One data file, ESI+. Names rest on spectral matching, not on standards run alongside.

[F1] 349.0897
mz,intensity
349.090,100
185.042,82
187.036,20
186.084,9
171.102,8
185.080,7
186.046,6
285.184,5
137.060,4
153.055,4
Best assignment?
C15H18NaO8+; most likely C15H18O8 as [M+Na]+. No structure assigned. Retention 1.7 min.
Peaks: m/z 153.055 C8H9O3+; m/z 171.102 C9H15O3+; m/z 185.042 C6H10NaO5+; m/z 187.036 C9H8NaO3+; m/z 349.090 C15H18NaO8+ (precursor)
Structure candidates for C15H18O8 [M+Na]+, most likely first: O=C(C=Cc1ccccc1O)OC1OC(CO)C(O)C(O)C1O (0.08); O=C(O)C=Cc1ccccc1OC1OC(CO)C(O)C(O)C1O (0.05); O=C(O)C=Cc1ccc(OC2OC(CO)C(O)C(O)C2O)cc1 (0.05); Coumaroyl Hexoside, O=C(C=Cc1ccc(O)cc1)OC1OC(CO)C(O)C(O)C1O (0.05); other (0.77)

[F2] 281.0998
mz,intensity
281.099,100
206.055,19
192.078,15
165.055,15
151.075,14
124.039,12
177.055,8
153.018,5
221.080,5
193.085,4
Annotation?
Composition C12H18NaO6+; not identified further. Another ion of the same compound would help confirm this. Retention 1.7 min.
Peaks: m/z 151.075 C9H11O2+; m/z 153.018 C7H5O4+; m/z 165.055 C9H9O3+; m/z 177.055 C10H9O3+; m/z 192.078 C11H12O3+•; m/z 193.085 C11H13O3+ loss of CH5NaO3; m/z 206.055 C9H11NaO4+•; m/z 221.080 C12H13O4+ loss of H5NaO2; m/z 281.099 C12H18NaO6+ (precursor)

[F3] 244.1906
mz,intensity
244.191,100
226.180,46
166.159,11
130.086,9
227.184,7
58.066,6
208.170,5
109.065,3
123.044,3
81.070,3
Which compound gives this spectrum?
C13H26NO3+; most likely C13H25NO3 as [M+H]+. No structure assigned. Retention 1.7 min.
Peaks: m/z 58.066 C3H8N+; m/z 81.070 C6H9+; m/z 109.065 C7H9O+; m/z 123.044 C7H7O2+; m/z 130.086 C6H12NO2+; m/z 166.159 C11H20N+ loss of C2H6O3; m/z 208.170 C13H22NO+ loss of 2 H2O; m/z 226.180 C13H24NO2+ loss of H2O; m/z 244.191 C13H26NO3+ (precursor)

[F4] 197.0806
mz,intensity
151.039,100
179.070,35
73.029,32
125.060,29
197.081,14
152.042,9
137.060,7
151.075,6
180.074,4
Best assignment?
Composition C10H13O4+; not identified further. Retention 1.7 min.
Peaks: m/z 73.029 C3H5O2+; m/z 125.060 C7H9O2+ loss of C3H4O2; m/z 151.039 C8H7O3+ loss of C2H6O; m/z 151.075 C9H11O2+ loss of CH2O2; m/z 179.070 C10H11O3+ loss of H2O; m/z 197.081 C10H13O4+ (precursor)

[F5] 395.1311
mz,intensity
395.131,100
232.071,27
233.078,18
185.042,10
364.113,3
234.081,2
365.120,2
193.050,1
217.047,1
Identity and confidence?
Level 2: Syringin | C17H24O9 | [M+Na]+ | COc1cc(C=CCO)cc(OC)c1OC1OC(CO)C(O)C(O)C1O A positional isomer or stereoisomer could give the same spectrum. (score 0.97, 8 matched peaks). Retention 1.7 min.
Peaks: m/z 185.042 C6H10NaO5+; m/z 217.047 C10H10NaO4+; m/z 232.071 C11H13NaO4+•; m/z 233.078 C11H14NaO4+; m/z 364.113 C16H21NaO8+•; m/z 365.120 C16H22NaO8+ loss of CH2O; m/z 395.131 C17H24NaO9+ (precursor)

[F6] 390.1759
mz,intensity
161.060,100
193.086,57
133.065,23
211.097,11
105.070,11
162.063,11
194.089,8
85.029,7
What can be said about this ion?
Syringin, C17H24O9, [M+NH4]+, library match (level 2). SMILES COc1cc(C=CCO)cc(OC)c1OC1OC(CO)C(O)C(O)C1O Stereochemistry is not determined. Retention 1.7 min.
Peaks: m/z 85.029 C4H5O2+; m/z 105.070 C8H9+; m/z 133.065 C9H9O+; m/z 161.060 C10H9O2+; m/z 193.086 C11H13O3+; m/z 211.097 C11H15O4+

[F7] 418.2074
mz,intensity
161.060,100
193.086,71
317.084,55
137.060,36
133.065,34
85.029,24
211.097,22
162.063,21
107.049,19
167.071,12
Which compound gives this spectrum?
C19H32NO9+; most likely C19H28O9 as [M+NH4]+. No structure assigned. Retention 1.7 min.
Peaks: m/z 85.029 C4H5O2+; m/z 107.049 C7H7O+; m/z 133.065 C9H9O+; m/z 161.060 C10H9O2+; m/z 167.071 C9H11O3+; m/z 193.086 C11H13O3+; m/z 211.097 C11H15O4+
Structure candidates for C19H28O9 [M+NH4]+, most likely first: CCOCC=Cc1cc(OC)c(OC2OC(CO)C(O)C(O)C2O)c(OC)c1 (0.21); CCOC1C(O)C(CO)OC(Oc2c(OC)cc(C=CCO)cc2OC)C1O (0.16); other (0.63)

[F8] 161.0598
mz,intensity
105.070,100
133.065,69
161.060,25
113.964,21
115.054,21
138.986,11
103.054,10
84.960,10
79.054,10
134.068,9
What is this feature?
Composition C10H9O2+; not identified further. Retention 1.7 min.
Peaks: m/z 79.054 C6H7+ loss of C4H2O2; m/z 103.054 C8H7+ loss of C2H2O2; m/z 105.070 C8H9+ loss of C2O2; m/z 115.054 C9H7+ loss of CH2O2; m/z 133.065 C9H9O+ loss of CO; m/z 161.060 C10H9O2+ (precursor)

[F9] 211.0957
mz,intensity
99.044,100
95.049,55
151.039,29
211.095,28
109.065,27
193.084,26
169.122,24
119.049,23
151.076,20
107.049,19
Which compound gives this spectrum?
Composition C11H15O4+; not identified further. Retention 1.7 min.
Peaks: m/z 95.049 C6H7O+; m/z 99.044 C5H7O2+; m/z 107.049 C7H7O+; m/z 109.065 C7H9O+; m/z 119.049 C8H7O+ loss of C3H8O3; m/z 151.039 C8H7O3+ loss of C3H8O; m/z 151.076 C9H11O2+ loss of C2H4O2; m/z 211.095 C11H15O4+ (precursor)

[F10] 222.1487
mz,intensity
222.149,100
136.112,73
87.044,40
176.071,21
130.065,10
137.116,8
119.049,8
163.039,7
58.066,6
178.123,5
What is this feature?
Composition C13H20NO2+; not identified further. Retention 1.8 min.
Peaks: m/z 58.066 C3H8N+; m/z 87.044 C4H7O2+; m/z 119.049 C8H7O+; m/z 136.112 C9H14N+ loss of C4H6O2; m/z 178.123 C11H16NO+ loss of C2H4O; m/z 222.149 C13H20NO2+ (precursor)

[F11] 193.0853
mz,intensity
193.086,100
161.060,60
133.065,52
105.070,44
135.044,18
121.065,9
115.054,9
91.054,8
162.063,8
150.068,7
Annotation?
Composition C11H13O3+; not identified further. May be an in-source fragment of F6. Retention 1.8 min.
Peaks: m/z 91.054 C7H7+; m/z 105.070 C8H9+ loss of C3H4O3; m/z 115.054 C9H7+ loss of C2H6O3; m/z 121.065 C8H9O+ loss of C3H4O2; m/z 133.065 C9H9O+ loss of C2H4O2; m/z 135.044 C8H7O2+ loss of C3H6O; m/z 150.068 C9H10O2+•; m/z 161.060 C10H9O2+ loss of CH4O; m/z 193.086 C11H13O3+ (precursor)

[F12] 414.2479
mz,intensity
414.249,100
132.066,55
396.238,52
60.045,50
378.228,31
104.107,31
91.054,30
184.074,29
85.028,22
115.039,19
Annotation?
Best formula C21H35NO7 as [M+H]+; not identified further. Retention 1.8 min.
Peaks: m/z 60.045 C2H6NO+; m/z 85.028 C4H5O2+; m/z 91.054 C7H7+; m/z 104.107 C5H14NO+; m/z 115.039 C5H7O3+; m/z 132.066 C5H10NO3+; m/z 184.074 C9H12O4+•; m/z 378.228 C21H32NO5+ loss of 2 H2O; m/z 396.238 C21H34NO6+ loss of H2O; m/z 414.249 C21H36NO7+ (precursor)

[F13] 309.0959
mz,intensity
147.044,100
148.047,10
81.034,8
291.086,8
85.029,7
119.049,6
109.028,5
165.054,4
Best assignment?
Composition C15H17O7+; not identified further. Likely class: Cinnamic acids and derivatives. Retention 1.8 min.
Peaks: m/z 81.034 C5H5O+; m/z 85.029 C4H5O2+; m/z 109.028 C6H5O2+; m/z 119.049 C8H7O+; m/z 147.044 C9H7O2+; m/z 165.054 C9H9O3+; m/z 291.086 C15H15O6+ loss of H2O

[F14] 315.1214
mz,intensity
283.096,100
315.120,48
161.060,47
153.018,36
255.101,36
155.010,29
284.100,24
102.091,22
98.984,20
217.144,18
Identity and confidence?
Composition C18H19O5+; not identified further. Retention 1.8 min.
Peaks: m/z 153.018 C7H5O4+; m/z 161.060 C10H9O2+; m/z 255.101 C16H15O3+ loss of C2H4O2; m/z 283.096 C17H15O4+ loss of CH4O; m/z 315.120 C18H19O5+ (precursor)

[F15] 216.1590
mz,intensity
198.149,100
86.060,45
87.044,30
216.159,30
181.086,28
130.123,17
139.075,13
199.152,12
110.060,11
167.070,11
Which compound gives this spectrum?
C11H22NO3+; most likely C11H21NO3 as [M+H]+. No structure assigned. Retention 1.8 min.
Peaks: m/z 86.060 C4H8NO+; m/z 87.044 C4H7O2+; m/z 110.060 C6H8NO+; m/z 130.123 C7H16NO+ loss of C4H6O2; m/z 139.075 C8H11O2+ loss of C3H11NO; m/z 198.149 C11H20NO2+ loss of H2O; m/z 216.159 C11H22NO3+ (precursor)

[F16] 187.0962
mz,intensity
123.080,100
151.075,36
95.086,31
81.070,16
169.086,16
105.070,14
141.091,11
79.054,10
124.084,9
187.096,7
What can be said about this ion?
C9H15O4+; most likely C9H14O4 as [M+H]+. No structure assigned. Retention 1.8 min.
Peaks: m/z 79.054 C6H7+; m/z 81.070 C6H9+; m/z 95.086 C7H11+ loss of C2H4O4; m/z 105.070 C8H9+ loss of CH6O4; m/z 123.080 C8H11O+ loss of CH2O2 + H2O; m/z 141.091 C8H13O2+ loss of CH2O2; m/z 151.075 C9H11O2+ loss of 2 H2O; m/z 169.086 C9H13O3+ loss of H2O; m/z 187.096 C9H15O4+ (precursor)

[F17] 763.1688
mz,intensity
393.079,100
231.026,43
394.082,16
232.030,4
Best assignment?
Composition C32H36NaO20+; not identified further. Retention 1.9 min.
Peaks: m/z 231.026 C10H8NaO5+

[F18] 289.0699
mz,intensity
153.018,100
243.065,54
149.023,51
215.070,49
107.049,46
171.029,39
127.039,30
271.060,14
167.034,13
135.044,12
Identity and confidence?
Dihydrokaempferol, C15H12O6, [M+H]+, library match (level 2). SMILES c1c(O)cc2c(c1O)C(=O)C(O)C(c1ccc(O)cc1)O2. Retention 1.9 min.
Peaks: m/z 107.049 C7H7O+; m/z 127.039 C6H7O3+; m/z 135.044 C8H7O2+; m/z 149.023 C8H5O3+; m/z 153.018 C7H5O4+; m/z 167.034 C8H7O4+; m/z 215.070 C13H11O3+ loss of C2H2O3; m/z 243.065 C14H11O4+ loss of CH2O2; m/z 271.060 C15H11O5+ loss of H2O

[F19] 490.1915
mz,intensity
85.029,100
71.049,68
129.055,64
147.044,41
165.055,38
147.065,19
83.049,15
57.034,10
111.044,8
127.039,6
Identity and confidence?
C21H32NO12+; most likely C21H28O12 as [M+NH4]+. No structure assigned. Retention 1.9 min.
Peaks: m/z 57.034 C3H5O+; m/z 71.049 C4H7O+; m/z 83.049 C5H7O+; m/z 85.029 C4H5O2+; m/z 111.044 C6H7O2+; m/z 127.039 C6H7O3+; m/z 129.055 C6H9O3+; m/z 147.044 C9H7O2+; m/z 147.065 C6H11O4+; m/z 165.055 C9H9O3+

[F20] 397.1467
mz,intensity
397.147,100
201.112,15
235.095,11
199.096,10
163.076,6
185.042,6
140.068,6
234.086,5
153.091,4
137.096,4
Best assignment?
C17H26NaO9+; most likely C17H26O9 as [M+Na]+. No structure assigned. Retention 1.9 min.
Peaks: m/z 137.096 C9H13O+; m/z 153.091 C9H13O2+; m/z 163.076 C10H11O2+; m/z 185.042 C6H10NaO5+; m/z 199.096 C10H15O4+; m/z 201.112 C10H17O4+; m/z 234.086 C11H15NaO4+•; m/z 235.095 C11H16NaO4+; m/z 397.147 C17H26NaO9+ (precursor)

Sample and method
Species: Mus musculus
Acquired on: Q Exactive
Study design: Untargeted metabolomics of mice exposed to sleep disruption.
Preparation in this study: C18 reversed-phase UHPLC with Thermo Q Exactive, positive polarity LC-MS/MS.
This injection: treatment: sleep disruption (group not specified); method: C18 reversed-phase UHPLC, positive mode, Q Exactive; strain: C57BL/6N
Data set: ONR MouseStudy
